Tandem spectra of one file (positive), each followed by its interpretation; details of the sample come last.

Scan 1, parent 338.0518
[95.049, 32]|[140.961, 31]|[155.038, 295] [C5H7N4S+ from *Cc1csc(N=C(N)N)n1]|[167.116, 41]|[189.027, 999] [C5H9N4S2+ from *SCc1csc(N=C(N)N)n1]|[190.006, 35]|[190.032, 124]|[191.017, 35]|[193.060, 32]|[236.102, 40]|[242.051, 34]|[243.084, 32]|[255.136, 41]|[256.896, 31]|[259.079, 830] [C8H15N6S2+ from *N=C(N)CCSCc1csc(N=C(N)N)n1]|[260.079, 187]|[261.070, 59]|[304.003, 38]|[338.050, 241] [C8H16N7O2S3+ precursor]
Result: famotidine, NC(N)=Nc1nc(CSCCC(N)=NS(N)(=O)=O)cs1; C8H15N7O2S3, [M+H]+. No standard was run. Likely class: Azoles. Confidence 0.91. Elutes at 126 s.
Possible structures for C8H15N7O2S3 [M+H]+ (probability): famotidine, NC(N)=Nc1nc(CSCCC(N)=NS(N)(=O)=O)cs1 (0.91); none of these (0.09)

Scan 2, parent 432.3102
[76.033, 48]|[118.080, 71]|[119.084, 103]|[122.103, 54]|[130.039, 65]|[131.087, 65]|[133.080, 59]|[145.105, 63]|[150.125, 59]|[154.089, 57]|[163.149, 85]|[175.114, 131]|[181.058, 57]|[201.158, 87]|[202.161, 54]|[215.145, 59]|[218.048, 65]|[227.155, 59]|[229.196, 52]|[232.137, 85]|[239.153, 65]|[245.193, 50]|[254.124, 81]|[287.950, 50]|[297.173, 79]|[331.958, 52]|[339.266, 147]|[358.255, 50]|[378.103, 61]|[382.017, 50]|[392.667, 52]|[396.299, 57]|[413.674, 73]|[414.300, 999] [C26H40NO3+]|[415.301, 468]|[432.310, 95] [C26H42NO4+ precursor]
Result: Ion formula C26H42NO4+; adduct and structure open. Confidence 0.96. Elutes at 251 s.

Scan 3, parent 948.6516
[209.131, 48] [C16H17+]|[213.164, 35]|[227.143, 55] [C16H19O+]|[319.242, 120] [C24H31+]|[337.253, 290]|[338.257, 96]|[412.286, 999] [C29H36N2+•]|[413.289, 283]|[414.291, 44]|[430.296, 533] [C29H38N2O+•]|[431.299, 195]|[448.307, 310] [C29H40N2O2+•]|[449.310, 95]|[466.316, 702] [C26H44NO6+]|[467.320, 191]|[468.325, 42]|[483.343, 201] [C26H47N2O6+]|[484.349, 55]|[488.299, 780] [C28H42NO6+]|[489.300, 133]|[504.266, 147]|[505.268, 45]|[931.626, 400] [C52H87N2O12+]|[932.631, 254] [C52H88N2O12+•]|[933.629, 77]|[948.651, 74] [C52H90N3O12+ precursor]
Result: Ion formula C52H90N3O12+; adduct and structure open. Another ion of the same compound would help confirm this. Confidence 0.92. Elutes at 263 s.

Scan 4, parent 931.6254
[199.149, 40]|[209.133, 41] [C16H17+]|[213.164, 44] [C16H21+]|[225.163, 30]|[227.143, 51] [C16H19O+]|[319.243, 94]|[337.253, 296] [C24H33O+]|[338.256, 70]|[412.285, 999] [C26H38NO3+]|[413.288, 244]|[414.291, 47]|[430.295, 447] [C26H40NO4+]|[431.299, 154]|[448.305, 205] [C26H42NO5+]|[449.309, 58]|[466.317, 693] [C29H42N2O3+•]|[467.319, 197]|[468.326, 34]|[931.627, 320] [C52H87N2O12+ precursor]
Result: Ion formula C52H87N2O12+; adduct and structure open. Likely class: Steroids and steroid derivatives. Confidence 1.00. Elutes at 263 s.

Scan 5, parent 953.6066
[337.254, 58]|[412.285, 119] [C27H37N2Na+•]|[413.287, 103] [C21H42NaO6+]|[414.287, 31]|[430.297, 64]|[431.299, 44] [C23H43O7+]|[448.303, 36]|[449.310, 42] [C23H45O8+]|[466.316, 113] [C26H44NO6+]|[467.320, 63] [C23H47O9+]|[488.298, 999] [C26H43NNaO6+]|[489.301, 233]|[490.300, 39]|[504.263, 60]|[505.267, 31]|[932.629, 92]|[953.609, 178] [C52H86N2NaO12+ precursor]
Result: Ion formula C52H86N2NaO12+; adduct and structure open. Confidence 1.00. Elutes at 264 s.

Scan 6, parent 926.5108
[135.116, 178] [C10H15+]|[163.075, 105] [C10H11O2+]|[221.104, 159] [C12H15NO3+•]|[227.145, 90]|[233.116, 150]|[241.084, 114]|[241.189, 105]|[249.090, 88] [C17H13O2+]|[255.107, 97] [C9H19O8+]|[261.122, 100]|[279.120, 197]|[297.135, 100] [C18H19NO3+•]|[298.141, 147] [C15H22O6+•]|[318.214, 109]|[319.236, 126]|[337.250, 274]|[355.269, 138]|[381.170, 97] [C23H25O5+]|[412.285, 999] [C26H38NO3+]|[413.290, 93]|[430.291, 430]|[431.296, 112]|[448.306, 152]|[466.312, 411]|[488.295, 93]|[489.292, 109] [C24H43NO9+•]|[510.308, 136]|[691.374, 95] [C30H59O17+]|[692.380, 112]|[709.392, 126]|[710.394, 126] [C33H60NO15+]|[745.412, 102] [C41H61O12+]|[746.440, 97]|[908.508, 205]|[910.518, 117]|[926.511, 245] [C47H76NO17+ precursor]
Result: [M+H]+ of C47H75NO17: Nystatin, CC1C=CC=CCCC=CC=CC=CC=CC(OC2OC(C)C(O)C(N)C2O)CC2OC(O)(CC(O)C(O)CCC(O)CC(O)CC(O)CC(=O)OC(C)C(C)C1O)CC(O)C2C(=O)O, or an isomer much like it. Confidence 0.96. Elutes at 265 s.
Possible structures for C47H75NO17 [M+H]+ (probability): Nystatin, CC1C=CC=CCCC=CC=CC=CC=CC(OC2OC(C)C(O)C(N)C2O)CC2OC(O)(CC(O)C(O)CCC(O)CC(O)CC(O)CC(=O)OC(C)C(C)C1O)CC(O)C2C(=O)O (0.48); CC1C=CC=CCCC=CC=CC=CC=CC(OC2OC(C)C(O)C(N)C2O)CC(O)C(C(=O)O)C(O)CC(=O)CC(O)C(O)CCC(O)CC(O)CC(O)CC(=O)OC(C)C(C)C1O (0.14); Amphotericin A, CC1C=CC=CCCC=CC=CC=CC=CC(OC2OC(C)C(O)C(N)C2O)CC2OC(O)(CC(O)CC(O)C(O)CCC(O)CC(O)CC(=O)OC(C)C(C)C1O)CC(O)C2C(=O)O (0.13); CC1C=CC=CCCC=CC=CC=CC=CCC(OC2OC(C)C(O)C(N)C2O)C2OC(O)(CC(O)C(O)CCC(O)CC(O)CC(O)CC(=O)OC(C)C(C)C1O)CC(O)C2C(=O)O (0.07); none of these (0.18)

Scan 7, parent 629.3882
[80.055, 181]|[87.044, 107] [C4H7O2+]|[89.060, 999] [C4H9O2+]|[90.063, 72]|[102.067, 194]|[124.080, 458]|[133.086, 937] [C6H13O3+]|[144.077, 84]|[146.094, 370]|[155.099, 167]|[159.031, 72]|[164.104, 113]|[166.091, 103]|[168.107, 173]|[175.094, 91]|[177.112, 663] [C8H17O4+]|[190.119, 108]|[199.124, 166]|[199.147, 77] [C15H19+]|[210.118, 86]|[212.133, 107]|[221.138, 267] [C10H21O5+]|[232.130, 99]|[243.150, 123]|[265.164, 202] [C12H25O6+]|[381.315, 328]|[382.317, 193]|[383.320, 83]|[399.325, 471] [C27H43O2+]|[400.328, 153]|[414.299, 77]|[417.335, 177] [C27H45O3+]|[453.356, 72] [C27H49O5+]|[575.357, 206] [C33H51O8+]|[576.362, 123]|[593.370, 291]
Result: C33H57O11+; most likely C33H56O11 as [M+H]+. No structure assigned. Likely class: Steroids and steroid derivatives. Confidence 0.94. Elutes at 272 s.
Possible structures for C33H56O11 [M+H]+ (probability): CC(CC(CC(C)(C)O)OC1OC(C(=O)O)C(O)C(O)C1O)C1CCC2C3C(O)CC4CC(O)CCC4(C)C3CC(O)C12C (0.10); none of these (0.90)

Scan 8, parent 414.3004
[76.041, 38]|[105.070, 22] [C8H9+]|[119.087, 52]|[121.100, 40] [C9H13+]|[131.084, 21] [C10H11+]|[133.102, 41]|[135.116, 40] [C10H15+]|[147.116, 44] [C11H15+]|[149.133, 42] [C11H17+]|[158.082, 66] [C7H12NO3+]|[159.120, 45]|[161.132, 37] [C12H17+]|[163.113, 41]|[173.131, 20] [C13H17+]|[175.147, 46] [C13H19+]|[177.128, 39] [C12H17O+]|[185.134, 36]|[187.146, 20]|[189.127, 27] [C13H17O+]|[189.165, 38]|[197.131, 25] [C15H17+]|[201.163, 103] [C15H21+]|[203.181, 33]|[211.149, 29]|[212.128, 20] [C11H18NO3+]|[213.162, 20]|[215.179, 93] [C16H23+]|[238.141, 28]|[241.196, 21]|[252.159, 24] [C14H22NO3+]|[264.159, 19] [C15H22NO3+]|[318.207, 20] [C19H28NO3+]|[321.258, 67] [C24H33+]|[339.268, 139] [C24H35O+]|[340.271, 19]|[414.300, 999] [C26H40NO3+ precursor]
Result: Ion formula C26H40NO3+; adduct and structure open. Likely class: Steroids and steroid derivatives. Possibly formed in the source. Confidence 1.00. Elutes at 292 s.

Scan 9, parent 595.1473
[135.118, 46] [C7H16FO+]|[149.022, 892]|[150.022, 63]|[193.049, 999]|[194.057, 209]|[195.057, 99]|[229.071, 51]|[237.075, 917]|[239.080, 53]|[260.172, 46]|[269.043, 61]|[281.023, 46]|[341.067, 242]|[354.206, 46]|[359.069, 143]|[360.075, 51]|[367.075, 46]|[385.091, 603]|[386.090, 185]|[391.152, 53]|[429.122, 156]|[430.114, 84]|[431.125, 63] [C14H20FN8O5S+]|[447.103, 63] [C13H19N8O8S+]|[505.674, 46]|[513.161, 57]|[534.100, 82]|[545.025, 46]|[570.190, 55]|[577.068, 59]|[577.137, 512] [C21H22FN10O7S+]|[578.133, 169]|[579.138, 78]|[592.381, 46]|[593.266, 57]|[593.366, 61]
Result: Level 4: C21H23FN10O8S | [M+H]+. Elutes at 310 s.

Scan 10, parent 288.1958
[130.064, 12]|[144.045, 6] [C9H6NO+]|[158.060, 19] [C10H8NO+]|[159.068, 140] [C10H9NO+•]|[160.072, 19]|[162.055, 48] [C9H8NO2+]|[172.075, 56] [C11H10NO+]|[173.081, 9]|[175.061, 6]|[186.091, 59] [C12H12NO+]|[200.106, 12] [C13H14NO+]|[270.185, 10] [C18H24NO+]|[288.196, 999] [C18H26NO2+ precursor]
Result: Ion formula C18H26NO2+; adduct and structure open. Confidence 1.00. Elutes at 330 s.

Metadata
Species: Homo sapiens
Acquired on: maXis
Study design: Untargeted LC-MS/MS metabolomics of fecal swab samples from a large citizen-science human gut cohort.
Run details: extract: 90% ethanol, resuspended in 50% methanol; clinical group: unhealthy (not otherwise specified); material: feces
Project: AmericanGut3K dataset
